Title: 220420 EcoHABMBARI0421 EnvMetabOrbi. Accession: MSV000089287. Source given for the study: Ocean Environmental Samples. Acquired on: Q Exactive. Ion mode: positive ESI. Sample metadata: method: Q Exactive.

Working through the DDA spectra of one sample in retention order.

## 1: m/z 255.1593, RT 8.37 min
'95.086': 6 [C7H11+] | '107.086': 3 | '109.101': 17 [C8H13+] | '111.081': 3 | '123.117': 3 | '125.096': 4 | '135.081': 3 | '137.096': 7 [C9H13O+] | '139.075': 13 [C8H11O2+] | '149.133': 11 [C11H17+] | '151.148': 12 [C11H19+] | '153.091': 3 | '167.143': 8 [C11H19O+ loss of C3H4O3] | '191.143': 4 | '193.159': 4 [C13H21O+ loss of CH2O3] | '195.138': 100 [C12H19O2+ loss of C2H4O2] | '237.148': 3 | '255.160': 8 [C14H23O4+ (precursor)]
Composition C14H23O4+; not identified further.

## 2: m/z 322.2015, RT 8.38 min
'83.049': 5 [C5H7O+] | '105.070': 3 | '109.065': 3 | '119.086': 10 [C9H11+] | '151.076': 5 [C9H11O2+] | '173.097': 4 [C12H13O+] | '187.112': 8 [C13H15O+] | '189.127': 3 | '199.169': 8 [C12H23O2+] | '227.143': 8 [C16H19O+ loss of C2H9NO3] | '241.159': 7 [C17H21O+ loss of CH7NO3] | '245.154': 3 | '259.169': 6 [C17H23O2+ loss of CH5NO2] | '269.154': 8 [C18H21O2+ loss of 2 H2O + NH3] | '287.164': 100 [C18H23O3+ loss of H2O + NH3] | '305.139': 3 | '305.175': 34 [C18H25O4+ loss of NH3] | '322.202': 14 [C18H28NO4+ (precursor)]
Ion C18H28NO4+, likely [M+NH4]+ of C18H24O4; structure open.
Chance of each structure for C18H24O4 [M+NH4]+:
CC1=CC(=O)C(C)(CCC(=O)O)C2C3CC4CC12CC4(C)O3, p=14%
CC(C=CC1(O)C(C)=C(C2CC2)C(=O)CC1(C)C)=CC(=O)O, p=13%
C=CCC1=C(C)C(O)(C=CC(C)=CC(=O)O)C(C)(C)CC1=O, p=6%
CC12CCC34CC3(CC(=O)O)C(=O)CCC4C1(C)CCC2=O, p=6%
not listed, p=61%

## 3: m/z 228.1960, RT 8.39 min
'79.055': 7 [C6H7+] | '81.070': 29 [C6H9+] | '83.086': 9 [C6H11+] | '91.054': 6 [C7H7+] | '93.070': 8 [C7H9+] | '95.086': 44 [C7H11+] | '97.065': 7 [C6H9O+] | '105.070': 8 [C8H9+] | '109.101': 9 [C8H13+] | '119.086': 13 [C9H11+] | '133.101': 14 [C10H13+ loss of C3H13NO2] | '161.133': 20 [C12H17+ loss of CH9NO2] | '175.148': 6 [C13H19+ loss of 2 H2O + NH3] | '178.159': 7 [C12H20N+ loss of CH6O2] | '179.143': 8 [C12H19O+ loss of CH7NO] | '196.170': 26 [C12H22NO+ loss of CH4O] | '211.170': 13 [C13H23O2+ loss of NH3] | '228.196': 100 [C13H26NO2+ (precursor)]
Composition C13H26NO2+; not identified further.

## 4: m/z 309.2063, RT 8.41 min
'81.070': 31 [C6H9+] | '93.070': 16 [C7H9+] | '97.029': 100 [C5H5O2+] | '97.101': 22 [C7H13+] | '107.086': 20 [C8H11+] | '109.065': 16 [C7H9O+] | '119.086': 34 [C9H11+] | '125.096': 18 [C8H13O+] | '129.055': 35 [C6H9O3+] | '133.102': 16 [C10H13+] | '145.101': 23 [C11H13+] | '147.081': 26 [C10H11O+] | '151.021': 29 | '157.050': 60 [C7H9O4+] | '185.045': 16 | '203.055': 20 | '273.185': 46 [C18H25O2+ loss of 2 H2O] | '291.195': 74 [C18H27O3+ loss of H2O]
Composition C18H29O4+; not identified further.

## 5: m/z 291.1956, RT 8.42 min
'81.070': 27 [C6H9+] | '95.086': 28 [C7H11+] | '107.086': 22 [C8H11+] | '119.086': 36 [C9H11+] | '131.086': 28 [C10H11+] | '135.081': 25 [C9H11O+] | '145.101': 39 [C11H13+] | '147.081': 27 [C10H11O+] | '157.102': 25 [C12H13+] | '159.117': 26 [C12H15+] | '164.116': 26 | '171.117': 28 [C13H15+] | '231.139': 33 | '242.147': 26 | '245.154': 26 [C16H21O2+ loss of C2H6O] | '273.149': 34 | '273.185': 61 [C18H25O2+ loss of H2O] | '291.195': 100 [C18H27O3+ (precursor)]
Composition C18H27O3+; not identified further. May be an in-source fragment of 4.

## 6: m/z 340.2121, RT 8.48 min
'105.070': 14 [C8H9+] | '107.086': 20 [C8H11+] | '119.086': 19 [C9H11+] | '133.101': 35 [C10H13+] | '153.091': 12 [C9H13O2+] | '157.101': 13 [C12H13+] | '159.117': 25 [C12H15+] | '161.096': 100 [C11H13O+] | '175.112': 24 [C12H15O+] | '185.133': 25 [C14H17+] | '187.112': 26 [C13H15O+] | '199.148': 12 [C15H19+] | '203.143': 16 [C14H19O+] | '227.143': 20 [C16H19O+] | '245.154': 23 [C16H21O2+ loss of C2H9NO3] | '263.164': 50 [C16H23O3+ loss of C2H7NO2] | '305.175': 16 [C18H25O4+ loss of H2O + NH3] | '323.186': 13 [C18H27O5+ loss of NH3]
Composition C18H30NO5+; not identified further.

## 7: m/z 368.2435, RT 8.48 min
'93.070': 23 [C7H9+] | '105.070': 23 [C8H9+] | '107.086': 27 [C8H11+] | '117.091': 59 [C6H13O2+] | '119.086': 23 [C9H11+] | '133.101': 24 [C10H13+] | '155.106': 24 [C9H15O2+] | '273.150': 21 | '287.164': 27 [C18H23O3+ loss of C2H11NO2] | '287.200': 22 [C19H27O2+ loss of CH7NO3] | '291.159': 100 [C17H23O4+ loss of C3H11NO] | '305.175': 47 [C18H25O4+ loss of C2H9NO] | '315.196': 22 [C20H27O3+ loss of 2 H2O + NH3] | '319.154': 49 | '330.021': 30 | '333.169': 53 | '333.207': 34 [C20H29O4+ loss of H2O + NH3] | '351.180': 57
Ion C20H34NO5+, likely [M+NH4]+ of C20H30O5; structure open.

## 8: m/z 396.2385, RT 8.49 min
'119.086': 7 [C9H11+] | '121.101': 11 [C9H13+] | '145.101': 5 [C11H13+] | '147.080': 5 [C10H11O+] | '159.117': 12 [C12H15+] | '161.133': 6 [C12H17+] | '201.128': 8 [C14H17O+] | '205.122': 7 [C13H17O2+] | '221.154': 22 [C14H21O2+] | '229.123': 10 | '245.154': 9 [C16H21O2+] | '247.133': 11 [C15H19O3+] | '259.170': 6 [C17H23O2+] | '269.154': 6 [C18H21O2+] | '287.164': 7 [C18H23O3+] | '333.026': 7 | '347.186': 100 [C20H27O5+ loss of CH7NO] | '361.201': 5 [C21H29O5+ loss of H2O + NH3]
Ion C21H34NO6+, likely [M+NH4]+ of C21H30O6; structure open.

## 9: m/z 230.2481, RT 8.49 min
'83.086': 12 [C6H11+] | '97.101': 8 [C7H13+] | '212.237': 100 [C14H30N+ loss of H2O] | '230.248': 35 [C14H32NO+ (precursor)]
Ion C14H32NO+, likely [M+H]+ of C14H31NO; structure open.

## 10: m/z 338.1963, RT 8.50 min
'83.049': 55 [C5H7O+] | '107.086': 38 [C8H11+] | '119.086': 36 [C9H11+] | '131.086': 62 [C10H11+] | '149.096': 56 [C10H13O+] | '159.081': 45 [C11H11O+] | '159.117': 37 [C12H15+] | '173.133': 56 [C13H17+] | '175.112': 100 [C12H15O+] | '177.091': 85 [C11H13O2+] | '201.127': 59 [C14H17O+] | '203.107': 35 [C13H15O2+] | '233.154': 43 [C15H21O2+] | '243.138': 49 [C16H19O2+ loss of C2H9NO3] | '261.149': 56 [C16H21O3+ loss of C2H7NO2] | '275.164': 50 [C17H23O3+ loss of CH5NO2] | '303.159': 60 [C18H23O4+ loss of H2O + NH3] | '321.170': 84 [C18H25O5+ loss of NH3]
Ion C18H28NO5+, likely [M+NH4]+ of C18H24O5; structure open.

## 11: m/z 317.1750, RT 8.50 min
'81.070': 7 [C6H9+] | '91.054': 7 [C7H7+] | '95.086': 8 [C7H11+] | '107.085': 9 [C8H11+] | '119.085': 9 [C9H11+] | '137.060': 12 [C8H9O2+] | '143.086': 7 [C11H11+] | '145.101': 10 [C11H13+] | '157.101': 7 [C12H13+] | '159.117': 7 [C12H15+] | '171.117': 8 [C13H15+] | '173.096': 8 [C12H13O+] | '187.112': 9 [C13H15O+] | '257.154': 13 [C17H21O2+ loss of C2H4O2] | '261.113': 8 [C15H17O4+ loss of C4H8] | '271.170': 8 [C18H23O2+ loss of CH2O2] | '299.164': 15 [C19H23O3+ loss of H2O] | '317.175': 100 [C19H25O4+ (precursor)]
Composition C19H25O4+; not identified further.

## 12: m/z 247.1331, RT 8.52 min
'105.070': 7 [C8H9+] | '109.101': 10 [C8H13+] | '124.087': 75 | '131.086': 7 [C10H11+] | '145.101': 7 [C11H13+] | '159.080': 6 [C11H11O+ loss of C4H8O2] | '159.117': 6 [C12H15+ loss of C3H4O3] | '169.101': 44 [C13H13+ loss of C2H6O3] | '171.081': 10 [C12H11O+ loss of C3H8O2] | '173.060': 6 [C11H9O2+ loss of C4H10O] | '183.117': 23 [C14H15+ loss of CH2O2 + H2O] | '187.075': 5 [C12H11O2+ loss of C3H8O] | '187.112': 16 [C13H15O+ loss of C2H4O2] | '189.091': 7 [C12H13O2+ loss of C3H6O] | '201.127': 10 [C14H17O+ loss of CH2O2] | '211.112': 89 [C15H15O+ loss of 2 H2O] | '229.122': 35 [C15H17O2+ loss of H2O] | '247.133': 100 [C15H19O3+ (precursor)]
Composition C15H19O3+; not identified further.

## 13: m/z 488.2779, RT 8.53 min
'79.055': 2 | '86.097': 17 [C5H12N+] | '91.054': 3 | '93.070': 3 | '104.107': 71 [C5H14NO+] | '105.070': 2 | '107.086': 3 | '109.065': 2 | '123.081': 2 | '125.000': 8 [C2H6O4P+] | '184.074': 100 [C5H15NO4P+] | '470.268': 6 [C24H41NO6P+ loss of H2O]
lysophosphatidylcholine; LPC 16:4; C24H42NO7P; [M+H]+.

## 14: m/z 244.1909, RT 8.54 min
'81.070': 49 [C6H9+] | '83.086': 61 [C6H11+] | '85.065': 15 [C5H9O+] | '93.070': 14 [C7H9+] | '95.086': 27 [C7H11+] | '97.065': 12 [C6H9O+] | '97.101': 53 [C7H13+] | '107.086': 31 [C8H11+] | '111.081': 15 [C7H11O+] | '121.101': 34 [C9H13+] | '125.096': 9 [C8H13O+] | '163.148': 100 [C12H19+ loss of CH7NO3] | '181.159': 80 [C12H21O+ loss of CH5NO2] | '195.102': 19 | '209.154': 23 [C13H21O2+ loss of H2O + NH3] | '226.180': 17 [C13H24NO2+ loss of H2O] | '227.165': 22 [C13H23O3+ loss of NH3] | '244.190': 16 [C13H26NO3+ (precursor)]
Composition C13H26NO3+; not identified further.

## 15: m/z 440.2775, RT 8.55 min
'86.097': 18 [C5H12N+] | '104.107': 90 [C5H14NO+] | '125.000': 7 [C2H6O4P+] | '184.073': 100 [C5H15NO4P+] | '257.211': 4 [C15H29O3+] | '422.267': 8 [C20H41NO6P+ loss of H2O] | '440.278': 18 [C20H43NO7P+ (precursor)]
Lipid: LPC 12:0 (C20H42NO7P, [M+H]+).

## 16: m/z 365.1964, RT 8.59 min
'109.065': 10 [C7H9O+] | '109.101': 7 [C8H13+] | '137.096': 9 [C9H13O+] | '149.060': 46 [C9H9O2+] | '151.075': 15 [C9H11O2+] | '189.128': 7 [C13H17O+] | '191.107': 11 [C12H15O2+] | '191.143': 11 [C13H19O+] | '205.087': 12 [C12H13O3+] | '229.123': 10 [C15H17O2+] | '231.101': 12 [C14H15O3+] | '245.154': 11 [C16H21O2+] | '259.170': 17 [C17H23O2+] | '269.154': 10 [C18H21O2+ loss of C2H8O4] | '287.164': 100 [C18H23O3+ loss of C2H6O3] | '329.173': 11 | '347.185': 12 [C20H27O5+ loss of H2O] | '365.194': 10 [C20H29O6+ (precursor)]
Ion C20H29O6+, likely [M+H]+ of C20H28O6; structure open.
Chance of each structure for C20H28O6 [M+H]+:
CC(=O)OC1CCC(C)(C)C2(O)C(O)C3C(=O)C4=C(CC3CC12)OCC4, p=10%
COC(=O)C1(C)CCCC2(C)C1CCC1(O)OC12CCC1=CCOC1=O, p=4%
not listed, p=86%

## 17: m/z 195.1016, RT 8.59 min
'79.054': 5 [C6H7+] | '89.060': 6 | '91.054': 4 [C7H7+] | '93.070': 4 | '107.049': 5 [C7H7O+ loss of C4H8O2] | '107.086': 4 [C8H11+ loss of C3H4O3] | '117.070': 8 | '121.065': 72 [C8H9O+ loss of C3H6O2] | '135.081': 26 [C9H11O+ loss of C2H4O2] | '145.065': 8 | '149.096': 2 [C10H13O+ loss of CH2O2] | '163.076': 100 [C10H11O2+ loss of CH4O] | '177.091': 9 [C11H13O2+ loss of H2O] | '195.102': 19 [C11H15O3+ (precursor)]
Level 3: related to the [M+H-H2O]+ ion of Vanylglycol, COc1cc(C(O)CO)ccc1O, with +C2H4 (+28.0313 Da). (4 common, 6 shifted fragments) Ion formula C11H15O3+. The scaffold is a hypothesis.

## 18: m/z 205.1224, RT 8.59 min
'85.029': 57 [C4H5O2+] | '105.070': 4 [C8H9+] | '117.070': 4 [C9H9+ loss of C4H8O2] | '119.086': 4 [C9H11+ loss of C4H6O2] | '121.101': 4 [C9H13+ loss of C4H4O2] | '131.086': 4 [C10H11+ loss of C3H6O2] | '135.081': 5 [C9H11O+ loss of C4H6O] | '145.101': 44 [C11H13+ loss of C2H4O2] | '147.081': 3 | '149.060': 86 [C9H9O2+ loss of C4H8] | '159.080': 3 | '159.117': 12 [C12H15+ loss of CH2O2] | '161.096': 6 [C11H13O+ loss of C2H4O] | '163.076': 7 [C10H11O2+ loss of C3H6] | '163.112': 10 [C11H15O+ loss of C2H2O] | '177.127': 4 [C12H17O+ loss of CO] | '187.112': 24 [C13H15O+ loss of H2O] | '205.123': 100 [C13H17O2+ (precursor)]
Composition C13H17O2+; not identified further.

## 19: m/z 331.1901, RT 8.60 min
'81.070': 16 [C6H9+] | '91.054': 16 [C7H7+] | '93.070': 15 [C7H9+] | '95.086': 15 [C7H11+] | '105.070': 17 [C8H9+] | '107.086': 14 [C8H11+] | '119.086': 21 [C9H11+] | '121.101': 13 [C9H13+] | '133.101': 15 [C10H13+] | '145.101': 17 [C11H13+] | '159.117': 15 [C12H15+] | '161.096': 14 [C11H13O+] | '171.117': 16 [C13H15+] | '187.112': 17 [C13H15O+] | '257.950': 19 | '271.169': 15 [C18H23O2+ loss of C2H4O2] | '313.180': 27 [C20H25O3+ loss of H2O] | '331.190': 100 [C20H27O4+ (precursor)]
Composition C20H27O4+; not identified further.

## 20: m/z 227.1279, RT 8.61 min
'79.055': 4 | '81.070': 4 | '90.977': 4 | '93.070': 5 [C7H9+] | '107.049': 4 [C7H7O+] | '107.086': 4 [C8H11+] | '117.070': 4 | '121.065': 100 [C8H9O+] | '121.101': 4 [C9H13+] | '123.081': 4 | '135.080': 19 [C9H11O+ loss of C3H8O3] | '145.065': 6 [C10H9O+ loss of C2H10O3] | '163.076': 72 [C10H11O2+ loss of C2H8O2] | '167.107': 3 | '177.091': 13 [C11H13O2+ loss of CH6O2] | '185.132': 3 | '195.102': 100 [C11H15O3+ loss of CH4O] | '209.154': 7
Ion C12H19O4+, likely [M+H]+ of C12H18O4; structure open.

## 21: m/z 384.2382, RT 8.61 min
'79.054': 86 [C6H7+] | '81.070': 59 [C6H9+] | '91.054': 100 [C7H7+] | '93.070': 93 [C7H9+] | '99.044': 56 [C5H7O2+] | '101.060': 72 [C5H9O2+] | '105.070': 70 [C8H9+] | '111.044': 84 [C6H7O2+] | '113.060': 91 [C6H9O2+] | '117.070': 87 [C9H9+] | '119.086': 83 [C9H11+] | '129.055': 73 [C6H9O3+] | '129.070': 57 [C10H9+] | '131.086': 76 [C10H11+] | '133.101': 55 [C10H13+] | '171.065': 70 [C8H11O4+] | '173.133': 62 [C13H17+] | '201.127': 63 [C14H17O+]
Ion C20H34NO6+, likely [M+NH4]+ of C20H30O6; structure open.

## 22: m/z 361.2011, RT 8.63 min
'81.070': 4 [C6H9+] | '99.044': 8 [C5H7O2+] | '119.086': 5 [C9H11+] | '127.039': 100 [C6H7O3+] | '135.080': 4 [C9H11O+] | '149.060': 6 [C9H9O2+] | '159.117': 10 [C12H15+] | '171.117': 4 [C13H15+] | '203.106': 4 | '227.106': 5 [C15H15O2+] | '255.100': 4 | '269.154': 19 [C18H21O2+ loss of C3H8O3] | '273.112': 12 [C16H17O4+ loss of C5H12O] | '287.128': 4 | '311.165': 7 [C20H23O3+ loss of CH6O2] | '329.175': 29 [C20H25O4+ loss of CH4O] | '343.191': 6 [C21H27O4+ loss of H2O] | '361.201': 88 [C21H29O5+ (precursor)]
Composition C21H29O5+; not identified further.

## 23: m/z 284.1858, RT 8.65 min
'95.049': 9 [C6H7O+] | '95.086': 33 [C7H11+] | '105.070': 15 [C8H9+] | '109.101': 9 [C8H13+] | '111.044': 69 [C6H7O2+] | '123.080': 35 [C8H11O+] | '133.101': 36 [C10H13+] | '139.076': 12 [C8H11O2+] | '151.112': 16 [C10H15O+] | '165.128': 26 [C11H17O+] | '171.117': 12 [C13H15+] | '185.133': 11 [C14H17+ loss of CH9NO4] | '189.128': 8 [C13H17O+ loss of C2H9NO3] | '207.138': 100 [C13H19O2+ loss of C2H7NO2] | '221.154': 19 [C14H21O2+ loss of CH5NO2] | '231.138': 13 [C15H19O2+ loss of 2 H2O + NH3] | '249.149': 32 [C15H21O3+ loss of H2O + NH3] | '267.159': 12 [C15H23O4+ loss of NH3]
Composition C15H26NO4+; not identified further.

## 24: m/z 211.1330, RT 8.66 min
'81.070': 2 | '109.065': 3 | '123.080': 8 [C8H11O+ loss of C4H8O2] | '133.101': 6 [C10H13+ loss of C2H6O3] | '147.117': 3 | '151.112': 100 [C10H15O+ loss of C2H4O2] | '165.128': 13 [C11H17O+ loss of CH2O2] | '179.107': 3 | '193.122': 5 [C12H17O2+ loss of H2O] | '211.133': 22 [C12H19O3+ (precursor)]
Ion C12H19O3+, likely [M+H]+ of C12H18O3; structure open.
Chance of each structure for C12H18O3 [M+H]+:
Jasmonic acid, CCC=CCC1C(=O)CCC1CC(=O)O, p=21%
CCCc1oc(CCC(=O)O)c(C)c1C (in silico), p=9%
not listed, p=70%

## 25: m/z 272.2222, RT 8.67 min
'81.070': 13 [C6H9+] | '93.070': 7 [C7H9+] | '95.086': 13 [C7H11+] | '109.101': 10 [C8H13+] | '121.101': 12 [C9H13+] | '135.116': 7 [C10H15+] | '145.102': 5 [C11H13+] | '149.133': 6 [C11H17+] | '161.133': 10 [C12H17+] | '195.138': 5 [C12H19O2+ loss of C3H11NO] | '201.164': 6 [C15H21+ loss of H9NO3] | '208.206': 7 [C14H26N+ loss of CH2O2 + H2O] | '236.201': 6 [C15H26NO+ loss of 2 H2O] | '237.148': 7 | '237.185': 100 [C15H25O2+ loss of H2O + NH3] | '254.212': 48 [C15H28NO2+ loss of H2O] | '254.248': 9 | '255.159': 12
Composition C15H30NO3+; not identified further.

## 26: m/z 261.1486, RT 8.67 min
'83.049': 10 [C5H7O+] | '95.049': 7 [C6H7O+] | '119.086': 5 [C9H11+] | '131.086': 10 [C10H11+] | '135.080': 10 [C9H11O+] | '145.065': 11 [C10H9O+] | '149.096': 24 [C10H13O+] | '159.080': 20 [C11H11O+] | '173.096': 7 [C12H13O+ loss of C4H8O2] | '173.133': 6 [C13H17+ loss of C3H4O3] | '177.091': 45 [C11H13O2+ loss of C5H8O] | '187.111': 7 [C13H15O+ loss of C3H6O2] | '194.126': 9 | '201.127': 15 [C14H17O+ loss of C2H4O2] | '205.086': 36 [C12H13O3+ loss of C4H8] | '219.138': 6 [C14H19O2+ loss of C2H2O] | '243.138': 8 [C16H19O2+ loss of H2O] | '261.149': 100 [C16H21O3+ (precursor)]
Composition C16H21O3+; not identified further.

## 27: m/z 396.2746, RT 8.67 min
'79.055': 34 [C6H7+] | '81.070': 38 [C6H9+] | '91.054': 59 [C7H7+] | '93.070': 43 [C7H9+] | '95.086': 35 [C7H11+] | '105.070': 38 [C8H9+] | '107.086': 23 [C8H11+] | '117.070': 31 [C9H9+] | '119.086': 100 [C9H11+] | '121.101': 21 [C9H13+] | '129.070': 25 [C10H9+] | '131.085': 25 [C10H11+] | '133.101': 23 [C10H13+] | '137.096': 28 [C9H13O+] | '143.086': 21 [C11H11+] | '147.081': 67 [C10H11O+] | '165.091': 50 [C10H13O2+] | '361.202': 24
Ion C22H38NO5+, likely [M+NH4]+ of C22H34O5; structure open.

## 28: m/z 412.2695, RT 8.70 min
'81.070': 31 [C6H9+] | '95.086': 29 [C7H11+] | '107.086': 32 [C8H11+] | '109.101': 32 [C8H13+] | '119.086': 25 [C9H11+] | '121.065': 23 [C8H9O+] | '133.101': 26 [C10H13+] | '135.081': 30 [C9H11O+] | '157.101': 24 [C12H13+] | '159.117': 27 [C12H15+] | '271.227': 100 [C16H31O3+] | '312.116': 83 | '317.174': 23 [C19H25O4+ loss of C3H13NO2] | '324.327': 26 | '349.202': 22 [C20H29O5+ loss of C2H9NO] | '356.180': 22 | '363.181': 21 | '377.196': 22
Ion C22H38NO6+, likely [M+NH4]+ of C22H34O6; structure open.

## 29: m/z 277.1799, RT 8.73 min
'81.070': 11 [C6H9+] | '95.086': 4 [C7H11+] | '107.086': 4 [C8H11+] | '109.065': 6 [C7H9O+] | '111.044': 12 [C6H7O2+] | '121.101': 4 | '133.101': 4 | '135.117': 4 [C10H15+] | '137.060': 100 [C8H9O2+] | '147.117': 5 [C11H15+] | '149.096': 5 [C10H13O+] | '161.096': 7 [C11H13O+] | '171.138': 9 [C10H19O2+] | '175.112': 5 [C12H15O+] | '203.180': 6 [C15H23+ loss of C2H2O3] | '231.175': 9 [C16H23O+ loss of CH2O2] | '249.185': 4 [C16H25O2+ loss of CO] | '277.180': 18 [C17H25O3+ (precursor)]
Composition C17H25O3+; not identified further.
